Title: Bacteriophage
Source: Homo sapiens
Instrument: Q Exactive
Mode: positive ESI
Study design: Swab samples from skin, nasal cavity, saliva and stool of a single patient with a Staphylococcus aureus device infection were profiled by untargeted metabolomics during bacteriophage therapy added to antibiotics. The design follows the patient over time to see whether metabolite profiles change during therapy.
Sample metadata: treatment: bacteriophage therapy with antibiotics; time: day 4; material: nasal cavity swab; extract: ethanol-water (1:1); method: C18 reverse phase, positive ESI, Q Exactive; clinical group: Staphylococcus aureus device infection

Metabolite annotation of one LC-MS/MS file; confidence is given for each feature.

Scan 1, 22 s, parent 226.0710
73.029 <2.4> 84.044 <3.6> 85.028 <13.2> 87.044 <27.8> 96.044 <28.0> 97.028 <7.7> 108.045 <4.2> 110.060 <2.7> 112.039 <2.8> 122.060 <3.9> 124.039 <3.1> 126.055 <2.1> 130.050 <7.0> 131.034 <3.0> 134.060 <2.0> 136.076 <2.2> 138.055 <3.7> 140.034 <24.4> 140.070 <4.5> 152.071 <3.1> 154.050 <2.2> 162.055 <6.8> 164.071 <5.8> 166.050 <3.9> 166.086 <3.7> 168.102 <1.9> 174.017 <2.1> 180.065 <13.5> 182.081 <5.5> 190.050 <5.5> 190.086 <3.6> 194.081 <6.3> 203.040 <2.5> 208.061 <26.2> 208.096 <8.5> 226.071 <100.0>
Composition C10H12NO5+; not identified further. (p = 1.00).
Peaks:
73.029 C3H5O2+
84.044 C4H6NO+
85.028 C4H5O2+
87.044 C4H7O2+
96.044 C5H6NO+
97.028 C5H5O2+
108.045 C6H6NO+
110.060 C6H8NO+
112.039 C5H6NO2+
122.060 C7H8NO+
124.039 C6H6NO2+
126.055 C6H8NO2+
130.050 C5H8NO3+ loss of C5H4O2
131.034 C5H7O4+ loss of C5H5NO
134.060 C8H8NO+ loss of C2H4O4
136.076 C8H10NO+ loss of C2H2O4
138.055 C7H8NO2+ loss of C3H4O3
140.034 C6H6NO3+ loss of C4H6O2
140.070 C7H10NO2+ loss of C3H2O3
152.071 C8H10NO2+ loss of C2H2O3
154.050 C7H8NO3+ loss of C3H4O2
162.055 C9H8NO2+ loss of CH2O2 + H2O
164.071 C9H10NO2+ loss of CH2O3
166.050 C8H8NO3+ loss of C2H4O2
180.065 C9H10NO3+ loss of CH2O2
182.081 C9H12NO3+ loss of CO2
190.050 C10H8NO3+ loss of 2 H2O
208.061 C10H10NO4+ loss of H2O
226.071 precursor

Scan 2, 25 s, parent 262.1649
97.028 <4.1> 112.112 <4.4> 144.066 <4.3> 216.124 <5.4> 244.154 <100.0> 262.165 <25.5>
Likely formula C12H23NO5 ([M+H]+, ion C12H24NO5+). Likely class: Organooxygen compounds. (p = 0.96).
Peaks:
97.028 C5H5O2+
112.112 C7H14N+
144.066 C6H10NO3+
216.124 C10H18NO4+ loss of C2H6O
244.154 C12H22NO4+ loss of H2O
262.165 precursor
Structure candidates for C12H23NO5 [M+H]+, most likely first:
OC1COC(O)(CNC2CCCCC2)C(O)C1O (in silico) (0.04)
3-(cyclohexylamino)-6-(hydroxymethyl)oxane-2,4,5-triol, OCC1OC(O)C(NC2CCCCC2)C(O)C1O (0.04)
OCC1OC(O)(CNC2CCCCC2)C(O)C1O (in silico) (0.03)
2-(cyclohexylamino)-6-(hydroxymethyl)oxane-3,4,5-triol, OCC1OC(NC2CCCCC2)C(O)C(O)C1O (0.03)
2-(cyclohexylamino)-2-(hydroxymethyl)oxane-3,4,5-triol, OCC1(NC2CCCCC2)OCC(O)C(O)C1O (0.03)
none of these (0.83)

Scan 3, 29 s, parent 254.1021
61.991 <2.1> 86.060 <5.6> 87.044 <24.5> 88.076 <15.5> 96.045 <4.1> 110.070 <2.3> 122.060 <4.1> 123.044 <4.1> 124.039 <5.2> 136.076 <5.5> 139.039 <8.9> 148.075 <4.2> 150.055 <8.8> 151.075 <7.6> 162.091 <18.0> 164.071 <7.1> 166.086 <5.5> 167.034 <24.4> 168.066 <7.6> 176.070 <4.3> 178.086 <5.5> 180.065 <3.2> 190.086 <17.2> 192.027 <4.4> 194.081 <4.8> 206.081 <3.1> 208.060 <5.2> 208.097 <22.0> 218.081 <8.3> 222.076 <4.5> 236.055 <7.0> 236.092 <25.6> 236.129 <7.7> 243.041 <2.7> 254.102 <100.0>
Composition C12H16NO5+; not identified further. (p = 0.99).
Peaks:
86.060 C4H8NO+
87.044 C4H7O2+
88.076 C4H10NO+
96.045 C5H6NO+
122.060 C7H8NO+
123.044 C7H7O2+
124.039 C6H6NO2+
136.076 C8H10NO+
139.039 C7H7O3+
148.075 C9H10NO+
150.055 C8H8NO2+
151.075 C9H11O2+
162.091 C10H12NO+ loss of C2H4O4
164.071 C9H10NO2+ loss of C3H6O3
166.086 C9H12NO2+ loss of C3H4O3
167.034 C8H7O4+ loss of C4H9NO
168.066 C8H10NO3+ loss of C4H6O2
176.070 C10H10NO2+ loss of C2H6O3
178.086 C10H12NO2+ loss of C2H4O3
180.065 C9H10NO3+ loss of C3H6O2
190.086 C11H12NO2+ loss of CH2O2 + H2O
194.081 C10H12NO3+ loss of C2H4O2
206.081 C11H12NO3+ loss of CH4O2
208.060 C10H10NO4+ loss of C2H6O
208.097 C11H14NO3+ loss of CH2O2
218.081 C12H12NO3+ loss of 2 H2O
222.076 C11H12NO4+ loss of CH4O
236.092 C12H14NO4+ loss of H2O
254.102 precursor
Structure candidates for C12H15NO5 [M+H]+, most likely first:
O=C(O)CCCN1C(=O)C2C3CCC(O3)C2C1=O (0.11)
none of these (0.89)

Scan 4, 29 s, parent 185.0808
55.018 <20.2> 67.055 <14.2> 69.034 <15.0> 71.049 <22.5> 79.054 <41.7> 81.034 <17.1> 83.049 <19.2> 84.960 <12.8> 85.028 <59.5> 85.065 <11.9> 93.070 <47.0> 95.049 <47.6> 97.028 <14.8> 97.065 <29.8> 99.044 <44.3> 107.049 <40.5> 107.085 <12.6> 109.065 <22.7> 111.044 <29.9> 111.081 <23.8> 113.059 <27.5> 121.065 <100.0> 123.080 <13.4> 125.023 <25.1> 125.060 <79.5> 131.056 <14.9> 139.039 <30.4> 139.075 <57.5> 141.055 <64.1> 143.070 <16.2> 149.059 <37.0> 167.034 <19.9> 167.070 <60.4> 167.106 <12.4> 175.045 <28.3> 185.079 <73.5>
C9H13O4+ fits the precursor and fragments; [M+H]+ of C9H12O4. Structure not assigned.
Peaks:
55.018 C3H3O+
67.055 C5H7+
69.034 C4H5O+
71.049 C4H7O+
79.054 C6H7+
81.034 C5H5O+
83.049 C5H7O+
85.028 C4H5O2+
85.065 C5H9O+
93.070 C7H9+ loss of C2H4O4
95.049 C6H7O+ loss of C3H6O3
97.028 C5H5O2+ loss of C4H8O2
97.065 C6H9O+ loss of C3H4O3
99.044 C5H7O2+ loss of C4H6O2
107.049 C7H7O+ loss of C2H6O3
107.085 C8H11+ loss of CH2O4
109.065 C7H9O+ loss of C2H4O3
111.044 C6H7O2+ loss of C3H6O2
111.081 C7H11O+ loss of C2H2O3
113.059 C6H9O2+ loss of C3H4O2
121.065 C8H9O+ loss of CH2O2 + H2O
123.080 C8H11O+ loss of CH2O3
125.023 C6H5O3+ loss of C3H8O
125.060 C7H9O2+ loss of C2H4O2
139.039 C7H7O3+ loss of C2H6O
139.075 C8H11O2+ loss of CH2O2
141.055 C7H9O3+ loss of C2H4O
143.070 C7H11O3+ loss of C2H2O
149.059 C9H9O2+ loss of 2 H2O
167.070 C9H11O3+ loss of H2O
185.079 precursor

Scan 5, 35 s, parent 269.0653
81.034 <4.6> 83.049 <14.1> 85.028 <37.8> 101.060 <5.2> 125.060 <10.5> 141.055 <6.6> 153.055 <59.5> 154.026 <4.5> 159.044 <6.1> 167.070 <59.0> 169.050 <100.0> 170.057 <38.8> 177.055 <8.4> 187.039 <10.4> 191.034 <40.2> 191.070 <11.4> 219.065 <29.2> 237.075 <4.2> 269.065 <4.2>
Tentative composition C12H13O7+. Another ion of the same compound would help confirm this. (p = 0.61).
Peaks:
81.034 C5H5O+
83.049 C5H7O+
85.028 C4H5O2+
101.060 C5H9O2+
125.060 C7H9O2+
141.055 C7H9O3+
153.055 C8H9O3+
159.044 C10H7O2+
167.070 C9H11O3+
169.050 C8H9O4+
170.057 C8H10O4+•
177.055 C10H9O3+ loss of C2H4O4
187.039 C11H7O3+ loss of CH6O4
191.034 C10H7O4+ loss of C2H6O3
191.070 C11H11O3+ loss of CH2O4
269.065 precursor

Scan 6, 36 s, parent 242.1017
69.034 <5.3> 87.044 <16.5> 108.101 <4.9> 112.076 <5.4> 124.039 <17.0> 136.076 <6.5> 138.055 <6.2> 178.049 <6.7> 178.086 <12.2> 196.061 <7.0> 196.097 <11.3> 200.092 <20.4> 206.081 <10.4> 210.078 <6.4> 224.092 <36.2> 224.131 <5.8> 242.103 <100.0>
Composition C11H16NO5+; not identified further. (p = 0.91).
Peaks:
69.034 C4H5O+
87.044 C4H7O2+
112.076 C6H10NO+
124.039 C6H6NO2+
136.076 C8H10NO+
138.055 C7H8NO2+
178.049 C9H8NO3+ loss of C2H8O2
178.086 C10H12NO2+ loss of CH2O2 + H2O
196.061 C9H10NO4+ loss of C2H6O
196.097 C10H14NO3+ loss of CH2O2
200.092 C9H14NO4+ loss of C2H2O
206.081 C11H12NO3+ loss of 2 H2O
224.092 C11H14NO4+ loss of H2O
242.103 precursor

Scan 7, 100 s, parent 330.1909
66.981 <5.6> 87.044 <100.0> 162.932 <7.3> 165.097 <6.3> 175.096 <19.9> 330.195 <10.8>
Composition C16H28NO6+; not identified further. (p = 0.96).
Peaks:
87.044 C4H7O2+
175.096 C8H15O4+
330.195 precursor

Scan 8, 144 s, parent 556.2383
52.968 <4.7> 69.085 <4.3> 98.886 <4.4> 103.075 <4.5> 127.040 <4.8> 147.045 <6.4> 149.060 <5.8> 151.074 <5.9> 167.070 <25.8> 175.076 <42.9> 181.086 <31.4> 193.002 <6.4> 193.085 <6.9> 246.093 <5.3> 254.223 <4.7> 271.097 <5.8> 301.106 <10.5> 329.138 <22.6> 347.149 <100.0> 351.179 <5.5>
Likely formula C26H34O12 ([M+NH4]+, ion C26H38NO12+). Likely class: 2-arylbenzofuran flavonoids. (p = 0.94).
Peaks:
103.075 C5H11O2+
147.045 C9H7O2+
149.060 C9H9O2+
167.070 C9H11O3+
175.076 C11H11O2+
181.086 C10H13O3+
193.085 C11H13O3+
271.097 C16H15O4+
301.106 C17H17O5+
329.138 C19H21O5+
347.149 C19H23O6+

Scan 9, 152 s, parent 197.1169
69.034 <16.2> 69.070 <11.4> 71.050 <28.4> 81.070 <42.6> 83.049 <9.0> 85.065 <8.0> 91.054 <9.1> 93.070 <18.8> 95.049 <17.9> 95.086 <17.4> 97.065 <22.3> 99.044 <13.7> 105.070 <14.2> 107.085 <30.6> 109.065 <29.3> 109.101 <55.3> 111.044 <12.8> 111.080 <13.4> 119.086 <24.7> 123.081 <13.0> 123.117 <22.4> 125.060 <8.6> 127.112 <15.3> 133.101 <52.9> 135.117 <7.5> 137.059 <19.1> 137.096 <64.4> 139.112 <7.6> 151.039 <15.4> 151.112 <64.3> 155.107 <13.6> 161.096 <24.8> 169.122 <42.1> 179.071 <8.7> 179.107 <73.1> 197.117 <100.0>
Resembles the [M+H-H2O]+ spectrum of 5-(6-Methyl-6-hydroxyheptyl)furan-2(5H)-one (CC(C)(O)CCCCCC1C=CC(=O)O1, m/z 195.1380); the precursor differs by +O -CH2. Ion formula C11H17O3+. The scaffold is a hypothesis.
Peaks:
69.034 C4H5O+
69.070 C5H9+
71.050 C4H7O+
81.070 C6H9+
83.049 C5H7O+
85.065 C5H9O+
93.070 C7H9+
95.049 C6H7O+
95.086 C7H11+
97.065 C6H9O+
99.044 C5H7O2+ loss of C6H10O
105.070 C8H9+ loss of C3H8O3
107.085 C8H11+ loss of C3H6O3
109.065 C7H9O+ loss of C4H8O2
109.101 C8H13+ loss of C3H4O3
111.044 C6H7O2+ loss of C5H10O
111.080 C7H11O+ loss of C4H6O2
119.086 C9H11+ loss of C2H6O3
123.081 C8H11O+ loss of C3H6O2
123.117 C9H15+ loss of C2H2O3
125.060 C7H9O2+ loss of C4H8O
133.101 C10H13+ loss of CH2O2 + H2O
135.117 C10H15+ loss of CH2O3
137.059 C8H9O2+ loss of C3H8O
137.096 C9H13O+ loss of C2H4O2
151.112 C10H15O+ loss of CH2O2
161.096 C11H13O+ loss of 2 H2O
179.107 C11H15O2+ loss of H2O
197.117 precursor

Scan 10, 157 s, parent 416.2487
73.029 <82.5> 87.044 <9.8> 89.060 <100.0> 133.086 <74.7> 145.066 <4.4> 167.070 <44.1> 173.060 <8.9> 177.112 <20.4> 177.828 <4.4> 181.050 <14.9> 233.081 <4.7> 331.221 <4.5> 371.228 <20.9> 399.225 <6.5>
Likely formula C17H34O10 ([M+NH4]+, ion C17H38NO10+). (p = 0.92).
Peaks:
73.029 C3H5O2+
87.044 C4H7O2+
89.060 C4H9O2+
133.086 C6H13O3+
145.066 C10H9O+
167.070 C9H11O3+
173.060 C11H9O2+
177.112 C8H17O4+
181.050 C9H9O4+
371.228 C16H35O9+ loss of CH3NO
Structure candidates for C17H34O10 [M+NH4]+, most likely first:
O=COCCOCCOCCOCCOCCOCCOCCOCCO (in silico) (0.13)
O=C(O)CCOCCOCCOCCOCCOCCOCCOCCO (0.06)
COC(=O)COCCOCCOCCOCCOCCOCCOCCO (0.03)
none of these (0.78)

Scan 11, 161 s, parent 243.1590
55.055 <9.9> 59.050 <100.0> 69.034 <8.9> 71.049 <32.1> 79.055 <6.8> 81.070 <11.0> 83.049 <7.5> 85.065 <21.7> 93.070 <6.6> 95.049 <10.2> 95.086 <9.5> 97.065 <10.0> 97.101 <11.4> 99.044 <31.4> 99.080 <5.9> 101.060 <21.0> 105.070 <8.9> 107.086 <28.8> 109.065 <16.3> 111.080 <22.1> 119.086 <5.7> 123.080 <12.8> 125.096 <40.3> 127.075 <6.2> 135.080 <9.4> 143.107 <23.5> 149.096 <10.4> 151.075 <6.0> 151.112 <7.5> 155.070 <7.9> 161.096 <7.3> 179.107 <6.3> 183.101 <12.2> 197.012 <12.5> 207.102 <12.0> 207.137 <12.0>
Composition C13H23O4+; not identified further. (p = 0.96).
Peaks:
55.055 C4H7+
59.050 C3H7O+
69.034 C4H5O+
71.049 C4H7O+
79.055 C6H7+
81.070 C6H9+
83.049 C5H7O+
85.065 C5H9O+
93.070 C7H9+
95.049 C6H7O+
95.086 C7H11+
97.065 C6H9O+
97.101 C7H13+
99.044 C5H7O2+
99.080 C6H11O+
101.060 C5H9O2+
105.070 C8H9+
107.086 C8H11+
109.065 C7H9O+
111.080 C7H11O+
119.086 C9H11+
123.080 C8H11O+
125.096 C8H13O+
127.075 C7H11O2+
143.107 C8H15O2+
149.096 C10H13O+ loss of C3H10O3
151.112 C10H15O+ loss of C3H8O3
155.070 C8H11O3+ loss of C5H12O
161.096 C11H13O+ loss of C2H10O3
179.107 C11H15O2+ loss of C2H8O2
183.101 C10H15O3+ loss of C3H8O
207.137 C13H19O2+ loss of 2 H2O

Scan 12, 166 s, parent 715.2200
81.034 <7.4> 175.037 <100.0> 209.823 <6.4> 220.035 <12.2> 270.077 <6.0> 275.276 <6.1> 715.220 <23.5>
Likely formula C33H40O16 ([M+Na]+, ion C33H40NaO16+). Likely class: Tannins. Another ion of the same compound would help confirm this. (p = 0.92).
Peaks:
81.034 C5H5O+
175.037 C8H8NaO3+
220.035 C9H9NaO5+•
715.220 precursor

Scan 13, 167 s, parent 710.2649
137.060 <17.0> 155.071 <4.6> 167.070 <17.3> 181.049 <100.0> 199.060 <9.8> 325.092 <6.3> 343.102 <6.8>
Likely formula C33H40O16 ([M+NH4]+, ion C33H44NO16+). Likely class: Tannins. (p = 0.99).
Peaks:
137.060 C8H9O2+
155.071 C8H11O3+
167.070 C9H11O3+
181.049 C9H9O4+
199.060 C9H11O5+
325.092 C15H17O8+
343.102 C15H19O9+

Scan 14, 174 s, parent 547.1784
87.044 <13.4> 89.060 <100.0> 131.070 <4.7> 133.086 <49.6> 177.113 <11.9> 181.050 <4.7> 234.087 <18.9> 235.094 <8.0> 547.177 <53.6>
Likely formula C25H32O12 ([M+Na]+, ion C25H32NaO12+). (p = 0.94).
Peaks:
87.044 C4H7O2+
89.060 C4H9O2+
131.070 C6H11O3+
133.086 C6H13O3+
177.113 C8H17O4+
181.050 C9H9O4+
234.087 C11H15NaO4+•
235.094 C11H16NaO4+
547.177 precursor
Structure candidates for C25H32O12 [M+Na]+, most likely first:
COc1cc(C(=O)OCC2OC(Oc3c(OC)cc(CCCO)cc3OC)C(O)C(O)C2O)ccc1O (in silico) (0.21)
none of these (0.79)

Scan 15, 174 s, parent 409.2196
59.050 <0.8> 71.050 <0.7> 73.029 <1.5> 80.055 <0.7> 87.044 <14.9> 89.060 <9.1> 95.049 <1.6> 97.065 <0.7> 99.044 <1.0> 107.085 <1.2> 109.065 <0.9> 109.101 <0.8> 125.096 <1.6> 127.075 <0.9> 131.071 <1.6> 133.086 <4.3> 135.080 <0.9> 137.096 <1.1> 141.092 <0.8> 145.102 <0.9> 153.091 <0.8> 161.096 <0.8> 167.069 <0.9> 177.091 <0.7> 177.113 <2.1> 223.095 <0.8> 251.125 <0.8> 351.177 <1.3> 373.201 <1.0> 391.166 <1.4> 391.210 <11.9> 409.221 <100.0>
Likely formula C20H34O7 ([M+Na]+, ion C20H34NaO7+). (p = 0.81).
Peaks:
59.050 C3H7O+
71.050 C4H7O+
73.029 C3H5O2+
87.044 C4H7O2+
89.060 C4H9O2+
95.049 C6H7O+
97.065 C6H9O+
99.044 C5H7O2+
107.085 C8H11+
109.065 C7H9O+
109.101 C8H13+
125.096 C8H13O+
127.075 C7H11O2+
131.071 C6H11O3+
133.086 C6H13O3+
135.080 C9H11O+
137.096 C9H13O+
141.092 C8H13O2+
153.091 C9H13O2+
161.096 C11H13O+
167.069 C9H11O3+
177.091 C11H13O2+
177.113 C8H17O4+
251.125 C12H20NaO4+
351.177 C17H28NaO6+ loss of C3H6O
391.210 C20H32NaO6+ loss of H2O
409.221 precursor
Structure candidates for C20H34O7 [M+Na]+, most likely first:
Rhodojaponin VI, CC1(O)CC23CC(O)C4(O)C(C(O)C(O)C4(C)C)C(C)(O)C2CCC1C3O (0.08)
Kalmitoxin I, CC1(O)CC23C(O)C1CCC2C(C)(O)C1CC(O)C(C)(C)C1(O)C(O)C3O (0.03)
none of these (0.89)

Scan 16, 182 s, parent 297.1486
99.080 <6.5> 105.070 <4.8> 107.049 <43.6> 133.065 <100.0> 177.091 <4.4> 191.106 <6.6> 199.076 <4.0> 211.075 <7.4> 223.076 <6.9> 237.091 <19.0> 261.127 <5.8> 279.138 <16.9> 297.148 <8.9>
Level 3: related to the [M+H-H2O]+ ion of Enterolactone, O=C1OCC(Cc2cccc(O)c2)C1Cc1cccc(O)c1, with +CH4 (+16.0313 Da). Ion formula C19H21O3+. Treat the relationship as a lead only.
Peaks:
105.070 C8H9+
107.049 C7H7O+
133.065 C9H9O+
261.127 C19H17O+ loss of 2 H2O
279.138 C19H19O2+ loss of H2O
297.148 precursor

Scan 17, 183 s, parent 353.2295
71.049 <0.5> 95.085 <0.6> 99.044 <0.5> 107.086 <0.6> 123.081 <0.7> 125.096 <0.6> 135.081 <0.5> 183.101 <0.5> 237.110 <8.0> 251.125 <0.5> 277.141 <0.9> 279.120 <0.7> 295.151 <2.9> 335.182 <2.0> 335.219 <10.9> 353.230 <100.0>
Likely formula C18H34O5 ([M+Na]+, ion C18H34NaO5+). (p = 0.96).
Peaks:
71.049 C4H7O+
95.085 C7H11+
99.044 C5H7O2+
107.086 C8H11+
123.081 C8H11O+
125.096 C8H13O+
135.081 C9H11O+
183.101 C10H15O3+
237.110 C11H18NaO4+
251.125 C12H20NaO4+
295.151 C14H24NaO5+ loss of C4H10
335.219 C18H32NaO4+ loss of H2O
353.230 precursor

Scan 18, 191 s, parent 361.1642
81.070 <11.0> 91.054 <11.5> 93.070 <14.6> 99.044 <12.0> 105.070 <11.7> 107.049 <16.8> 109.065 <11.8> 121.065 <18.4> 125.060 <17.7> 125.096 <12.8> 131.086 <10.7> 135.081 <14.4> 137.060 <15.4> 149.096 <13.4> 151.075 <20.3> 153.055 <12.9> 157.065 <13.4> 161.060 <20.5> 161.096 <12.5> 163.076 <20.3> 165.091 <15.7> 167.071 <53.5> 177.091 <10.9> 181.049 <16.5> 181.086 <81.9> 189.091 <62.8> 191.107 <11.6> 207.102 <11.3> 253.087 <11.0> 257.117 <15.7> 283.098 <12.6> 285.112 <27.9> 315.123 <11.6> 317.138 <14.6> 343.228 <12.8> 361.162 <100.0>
Not annotated.
